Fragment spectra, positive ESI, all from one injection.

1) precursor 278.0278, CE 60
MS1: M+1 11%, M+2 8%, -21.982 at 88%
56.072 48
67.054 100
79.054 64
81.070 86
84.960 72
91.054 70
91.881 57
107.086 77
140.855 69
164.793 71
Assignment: C11H13NNaO2S2+; most likely C11H13NO2S2 as [M+Na]+. No structure assigned. This ion alone may not settle the call. (p = 0.93). It comes off at 7.9 min.
Annotated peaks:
107.086 = C8H11+
91.054 = C7H7+
81.070 = C6H9+
79.054 = C6H7+
67.054 = C5H7+

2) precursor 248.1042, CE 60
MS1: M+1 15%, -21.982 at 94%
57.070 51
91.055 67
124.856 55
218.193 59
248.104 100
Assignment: C15H15NNaO+; most likely C15H15NO as [M+Na]+. No structure assigned. This ion alone may not settle the call. (p = 0.92). It comes off at 8.0 min.
Annotated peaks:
248.104 = C15H15NNaO+ (precursor)
91.055 = C7H7+
57.070 = C4H9+

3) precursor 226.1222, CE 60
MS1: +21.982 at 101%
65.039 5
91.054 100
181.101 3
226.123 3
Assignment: Unassigned. It comes off at 8.1 min.

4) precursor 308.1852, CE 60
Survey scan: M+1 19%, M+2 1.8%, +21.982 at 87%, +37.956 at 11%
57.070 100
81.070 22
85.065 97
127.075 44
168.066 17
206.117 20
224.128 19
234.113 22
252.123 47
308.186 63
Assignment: C17H26NO4+; most likely C17H25NO4 as [M+H]+. No structure assigned. (p = 0.94). It comes off at 8.2 min.
Annotated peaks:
308.186 = C17H26NO4+ (precursor)
252.123 = C13H18NO4+ (C4H8 lost)
234.113 = C13H16NO3+ (C4H10O lost)
224.128 = C12H18NO3+ (C5H8O lost)
206.117 = C12H16NO2+
168.066 = C8H10NO3+
127.075 = C7H11O2+
85.065 = C5H9O+
81.070 = C6H9+
57.070 = C4H9+

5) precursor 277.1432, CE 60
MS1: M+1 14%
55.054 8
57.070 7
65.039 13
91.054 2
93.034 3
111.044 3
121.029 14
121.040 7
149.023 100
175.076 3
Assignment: Ion formula C16H21O4+; adduct and structure open. Likely class: Benzene and substituted derivatives. (p = 1.00). It comes off at 8.3 min.
Ranked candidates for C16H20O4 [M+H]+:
Phthalic acid, isobutyl 2-methylallyl ester, C=C(C)COC(=O)c1ccccc1C(=O)OCC(C)C, p=0.09
C=C(C)COC(=O)c1ccccc1C(=O)OCCCC (in silico), p=0.04
none of these, p=0.87
Annotated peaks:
149.023 = C8H5O3+
121.029 = C7H5O2+
65.039 = C5H5+
57.070 = C4H9+
55.054 = C4H7+

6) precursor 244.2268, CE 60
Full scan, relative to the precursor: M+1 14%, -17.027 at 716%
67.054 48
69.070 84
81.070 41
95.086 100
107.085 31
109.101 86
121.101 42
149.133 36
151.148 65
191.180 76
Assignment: Ion formula C14H30NO2+; adduct and structure open. (p = 1.00). It comes off at 8.4 min.
Annotated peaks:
191.180 = C14H23+ (2 H2O + NH3 lost)
151.148 = C11H19+ (C3H11NO2 lost)
149.133 = C11H17+ (C3H13NO2 lost)
121.101 = C9H13+
109.101 = C8H13+
107.085 = C8H11+
95.086 = C7H11+
81.070 = C6H9+
69.070 = C5H9+
67.054 = C5H7+

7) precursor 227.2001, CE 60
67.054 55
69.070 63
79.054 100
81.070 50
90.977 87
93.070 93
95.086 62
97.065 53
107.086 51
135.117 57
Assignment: C14H27O2+; most likely C14H26O2 as [M+H]+. No structure assigned. Likely class: Fatty Acyls. (p = 0.91). It comes off at 8.5 min.
Annotated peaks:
107.086 = C8H11+
97.065 = C6H9O+
95.086 = C7H11+
93.070 = C7H9+
81.070 = C6H9+
79.054 = C6H7+
69.070 = C5H9+
67.054 = C5H7+

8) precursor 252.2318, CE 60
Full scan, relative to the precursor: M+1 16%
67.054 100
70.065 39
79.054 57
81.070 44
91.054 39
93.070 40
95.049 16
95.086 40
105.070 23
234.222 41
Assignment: C16H30NO+; most likely C16H29NO as [M+H]+. No structure assigned. (p = 0.86). It comes off at 8.5 min.
Annotated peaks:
234.222 = C16H28N+ (H2O lost)
105.070 = C8H9+
95.086 = C7H11+
95.049 = C6H7O+
93.070 = C7H9+
91.054 = C7H7+
81.070 = C6H9+
79.054 = C6H7+
70.065 = C4H8N+
67.054 = C5H7+

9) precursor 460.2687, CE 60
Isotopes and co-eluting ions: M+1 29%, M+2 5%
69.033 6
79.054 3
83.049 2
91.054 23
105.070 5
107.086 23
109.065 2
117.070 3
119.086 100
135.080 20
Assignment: Level 4: C26H38NO6+. It comes off at 8.8 min.
Annotated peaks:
135.080 = C9H11O+
119.086 = C9H11+
107.086 = C8H11+
105.070 = C8H9+
91.054 = C7H7+
69.033 = C4H5O+

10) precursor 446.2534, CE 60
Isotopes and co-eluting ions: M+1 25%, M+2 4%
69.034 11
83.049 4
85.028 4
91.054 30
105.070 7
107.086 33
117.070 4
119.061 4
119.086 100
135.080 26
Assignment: Ion formula C25H36NO6+; adduct and structure open. (p = 1.00). It comes off at 8.8 min.
Annotated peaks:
135.080 = C9H11O+
119.086 = C9H11+
107.086 = C8H11+
105.070 = C8H9+
91.054 = C7H7+
69.034 = C4H5O+

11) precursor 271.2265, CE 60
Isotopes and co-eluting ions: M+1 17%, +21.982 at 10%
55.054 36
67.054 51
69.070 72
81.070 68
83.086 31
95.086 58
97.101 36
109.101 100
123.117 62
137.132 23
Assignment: Ion formula C16H31O3+; adduct and structure open. Likely class: Fatty Acyls. (p = 1.00). It comes off at 8.9 min.
Annotated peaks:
137.132 = C10H17+
123.117 = C9H15+
109.101 = C8H13+
97.101 = C7H13+
95.086 = C7H11+
83.086 = C6H11+
81.070 = C6H9+
69.070 = C5H9+
67.054 = C5H7+
55.054 = C4H7+

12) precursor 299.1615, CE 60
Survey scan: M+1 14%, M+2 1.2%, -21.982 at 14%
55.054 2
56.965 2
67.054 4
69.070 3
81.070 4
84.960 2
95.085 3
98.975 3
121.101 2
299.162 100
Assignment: Ion formula C17H24NaO3+; adduct and structure open. This ion alone may not settle the call. (p = 0.97). It comes off at 8.9 min.
Annotated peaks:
299.162 = C17H24NaO3+ (precursor)
121.101 = C9H13+
95.085 = C7H11+
81.070 = C6H9+
69.070 = C5H9+
67.054 = C5H7+
55.054 = C4H7+

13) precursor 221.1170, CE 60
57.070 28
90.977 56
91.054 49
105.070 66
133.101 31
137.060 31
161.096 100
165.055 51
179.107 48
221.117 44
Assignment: Ion formula C13H17O3+; adduct and structure open. (p = 1.00). It comes off at 9.0 min.
Annotated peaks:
221.117 = C13H17O3+ (precursor)
179.107 = C11H15O2+ (C2H2O lost)
165.055 = C9H9O3+ (C4H8 lost)
161.096 = C11H13O+ (C2H4O2 lost)
137.060 = C8H9O2+ (C5H8O lost)
133.101 = C10H13+ (C3H4O3 lost)
105.070 = C8H9+
91.054 = C7H7+
57.070 = C4H9+

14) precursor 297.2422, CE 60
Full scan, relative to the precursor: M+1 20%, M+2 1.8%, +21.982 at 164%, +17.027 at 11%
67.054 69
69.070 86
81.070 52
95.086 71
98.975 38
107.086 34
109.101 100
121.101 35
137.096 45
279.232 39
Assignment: Ion formula C18H33O3+; adduct and structure open. (p = 0.99). It comes off at 9.0 min.
Annotated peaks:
279.232 = C18H31O2+ (H2O lost)
137.096 = C9H13O+
121.101 = C9H13+
109.101 = C8H13+
107.086 = C8H11+
95.086 = C7H11+
81.070 = C6H9+
69.070 = C5H9+
67.054 = C5H7+

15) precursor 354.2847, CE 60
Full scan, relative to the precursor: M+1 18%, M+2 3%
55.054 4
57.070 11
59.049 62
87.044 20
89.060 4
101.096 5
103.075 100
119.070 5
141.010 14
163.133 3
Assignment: C17H40NO6+; most likely C17H36O6 as [M+NH4]+. No structure assigned. Likely class: Organooxygen compounds. (p = 0.94). It comes off at 9.0 min.
Ranked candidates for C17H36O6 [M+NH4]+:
CCCCOCCOCCOCOCCOCCOCCCC, p=0.42
none of these, p=0.58
Annotated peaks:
119.070 = C5H11O3+
103.075 = C5H11O2+
101.096 = C6H13O+
87.044 = C4H7O2+
59.049 = C3H7O+
57.070 = C4H9+

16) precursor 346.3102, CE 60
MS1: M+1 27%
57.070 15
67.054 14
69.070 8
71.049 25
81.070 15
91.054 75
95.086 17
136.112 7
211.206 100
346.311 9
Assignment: C23H40NO+; most likely C23H40NO as [M]+. No structure assigned. (p = 0.74). It comes off at 9.0 min.
Ranked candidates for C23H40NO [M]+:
CCCCCCCCCC(=O)CCCC[N+](C)(C)Cc1ccccc1 (in silico), p=0.19
none of these, p=0.81
Annotated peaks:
346.311 = C23H40NO+ (precursor)
211.206 = C14H27O+
136.112 = C9H14N+
95.086 = C7H11+
91.054 = C7H7+
81.070 = C6H9+
71.049 = C4H7O+
69.070 = C5H9+
67.054 = C5H7+
57.070 = C4H9+

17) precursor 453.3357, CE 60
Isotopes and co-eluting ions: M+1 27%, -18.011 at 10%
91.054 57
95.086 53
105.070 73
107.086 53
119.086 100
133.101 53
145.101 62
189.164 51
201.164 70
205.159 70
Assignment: Ion formula C30H45O3+; adduct and structure open. Likely class: Prenol lipids. (p = 1.00). It comes off at 9.1 min.
Annotated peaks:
205.159 = C14H21O+
201.164 = C15H21+
189.164 = C14H21+
145.101 = C11H13+
133.101 = C10H13+
119.086 = C9H11+
107.086 = C8H11+
105.070 = C8H9+
95.086 = C7H11+
91.054 = C7H7+

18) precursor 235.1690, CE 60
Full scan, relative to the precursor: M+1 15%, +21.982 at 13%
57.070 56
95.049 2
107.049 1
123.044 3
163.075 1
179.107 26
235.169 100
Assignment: Ion formula C15H23O2+; adduct and structure open. (p = 1.00). It comes off at 9.1 min.
Annotated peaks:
235.169 = C15H23O2+ (precursor)
179.107 = C11H15O2+ (C4H8 lost)
123.044 = C7H7O2+
95.049 = C6H7O+
57.070 = C4H9+

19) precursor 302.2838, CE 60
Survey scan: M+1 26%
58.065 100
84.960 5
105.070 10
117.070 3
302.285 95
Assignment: Ion formula C21H36N+; adduct and structure open. (p = 0.99). It comes off at 9.2 min.
Annotated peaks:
302.285 = C21H36N+ (precursor)
105.070 = C8H9+
58.065 = C3H8N+

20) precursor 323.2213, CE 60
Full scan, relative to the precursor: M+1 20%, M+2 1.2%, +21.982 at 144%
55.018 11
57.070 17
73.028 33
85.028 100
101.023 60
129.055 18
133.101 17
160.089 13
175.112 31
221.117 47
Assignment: C19H31O4+; most likely C19H30O4 as [M+H]+. No structure assigned. (p = 0.89). It comes off at 9.2 min.
Annotated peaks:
221.117 = C13H17O3+
175.112 = C12H15O+
160.089 = C11H12O+•
133.101 = C10H13+
129.055 = C6H9O3+
101.023 = C4H5O3+
85.028 = C4H5O2+
73.028 = C3H5O2+
57.070 = C4H9+
55.018 = C3H3O+

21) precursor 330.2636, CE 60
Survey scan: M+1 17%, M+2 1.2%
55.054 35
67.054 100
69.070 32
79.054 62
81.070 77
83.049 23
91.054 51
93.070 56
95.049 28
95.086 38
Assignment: Ion formula C18H36NO4+; adduct and structure open. (p = 1.00). It comes off at 9.3 min.
Annotated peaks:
95.086 = C7H11+
95.049 = C6H7O+
93.070 = C7H9+
91.054 = C7H7+
83.049 = C5H7O+
81.070 = C6H9+
79.054 = C6H7+
69.070 = C5H9+
67.054 = C5H7+
55.054 = C4H7+

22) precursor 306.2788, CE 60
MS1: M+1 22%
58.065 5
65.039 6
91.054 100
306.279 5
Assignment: C20H36NO+; most likely C20H36NO as [M]+. No structure assigned. Likely class: Benzene and substituted derivatives. (p = 0.84). It comes off at 9.3 min.
Ranked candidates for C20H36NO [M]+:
CCCCCCCCCCCC[N+](C)(O)Cc1ccccc1 (in silico), p=0.07
C[N+](C)(CCCCCCCCCCCO)Cc1ccccc1 (in silico), p=0.06
none of these, p=0.87
Annotated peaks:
306.279 = C20H36NO+ (precursor)
91.054 = C7H7+
65.039 = C5H5+
58.065 = C3H8N+

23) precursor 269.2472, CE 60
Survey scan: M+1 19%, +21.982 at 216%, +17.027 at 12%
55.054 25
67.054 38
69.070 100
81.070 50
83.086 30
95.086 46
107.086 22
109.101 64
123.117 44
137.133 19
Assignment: Ion formula C17H33O2+; adduct and structure open. (p = 1.00). It comes off at 9.4 min.
Annotated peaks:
137.133 = C10H17+
123.117 = C9H15+
109.101 = C8H13+
107.086 = C8H11+
95.086 = C7H11+
83.086 = C6H11+
81.070 = C6H9+
69.070 = C5H9+
67.054 = C5H7+
55.054 = C4H7+

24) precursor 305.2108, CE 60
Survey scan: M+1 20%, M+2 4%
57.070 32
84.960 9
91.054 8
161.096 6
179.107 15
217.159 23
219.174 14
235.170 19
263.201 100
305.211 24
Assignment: Ion formula C19H29O3+; adduct and structure open. (p = 0.99). It comes off at 9.5 min.
Annotated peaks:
305.211 = C19H29O3+ (precursor)
263.201 = C17H27O2+ (C2H2O lost)
235.170 = C15H23O2+ (C4H6O lost)
219.174 = C15H23O+ (C4H6O2 lost)
217.159 = C15H21O+ (C4H8O2 lost)
179.107 = C11H15O2+
161.096 = C11H13O+
91.054 = C7H7+
57.070 = C4H9+

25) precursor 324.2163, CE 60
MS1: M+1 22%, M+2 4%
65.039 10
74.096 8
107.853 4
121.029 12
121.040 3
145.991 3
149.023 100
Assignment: Ion formula C18H30NO4+; adduct and structure open. Likely class: Benzene and substituted derivatives. (p = 1.00). It comes off at 9.5 min.
Annotated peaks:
149.023 = C8H5O3+
121.029 = C7H5O2+
74.096 = C4H12N+
65.039 = C5H5+

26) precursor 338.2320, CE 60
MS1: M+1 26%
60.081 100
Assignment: Tentative composition C19H32NO4+. (p = 0.63). It comes off at 9.5 min.
Annotated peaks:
60.081 = C3H10N+

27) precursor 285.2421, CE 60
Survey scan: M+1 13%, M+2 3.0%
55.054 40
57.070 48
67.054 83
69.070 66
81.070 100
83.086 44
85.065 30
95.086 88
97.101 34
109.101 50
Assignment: Ion formula C17H33O3+; adduct and structure open. (p = 0.99). It comes off at 9.6 min.
Annotated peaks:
109.101 = C8H13+
97.101 = C7H13+
95.086 = C7H11+
85.065 = C5H9O+
83.086 = C6H11+
81.070 = C6H9+
69.070 = C5H9+
67.054 = C5H7+
57.070 = C4H9+
55.054 = C4H7+

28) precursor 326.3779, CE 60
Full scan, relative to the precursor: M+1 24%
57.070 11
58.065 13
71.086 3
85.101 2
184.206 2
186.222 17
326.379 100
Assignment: Ion formula C22H48N+; adduct and structure open. Likely class: Organonitrogen compounds. (p = 1.00). It comes off at 9.8 min.
Annotated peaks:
326.379 = C22H48N+ (precursor)
186.222 = C12H28N+
184.206 = C12H26N+
85.101 = C6H13+
71.086 = C5H11+
58.065 = C3H8N+
57.070 = C4H9+

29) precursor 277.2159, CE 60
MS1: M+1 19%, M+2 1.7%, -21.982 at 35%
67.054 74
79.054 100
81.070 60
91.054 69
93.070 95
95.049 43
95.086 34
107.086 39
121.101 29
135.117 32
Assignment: Ion formula C18H29O2+; adduct and structure open. (p = 1.00). It comes off at 9.8 min.
Annotated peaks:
135.117 = C10H15+
121.101 = C9H13+
107.086 = C8H11+
95.086 = C7H11+
95.049 = C6H7O+
93.070 = C7H9+
91.054 = C7H7+
81.070 = C6H9+
79.054 = C6H7+
67.054 = C5H7+

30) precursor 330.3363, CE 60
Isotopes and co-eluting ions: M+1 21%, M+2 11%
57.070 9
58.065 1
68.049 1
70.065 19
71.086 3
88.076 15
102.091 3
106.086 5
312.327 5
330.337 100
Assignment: Ion formula C20H44NO2+; adduct and structure open. (p = 1.00). It comes off at 9.9 min.
Annotated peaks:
330.337 = C20H44NO2+ (precursor)
312.327 = C20H42NO+ (H2O lost)
71.086 = C5H11+
57.070 = C4H9+

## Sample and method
MS platform: Thermo Q Exactive Orbitrap
Method: positive mode, data-dependent top5 MS2
Run type: pooled QC
Sample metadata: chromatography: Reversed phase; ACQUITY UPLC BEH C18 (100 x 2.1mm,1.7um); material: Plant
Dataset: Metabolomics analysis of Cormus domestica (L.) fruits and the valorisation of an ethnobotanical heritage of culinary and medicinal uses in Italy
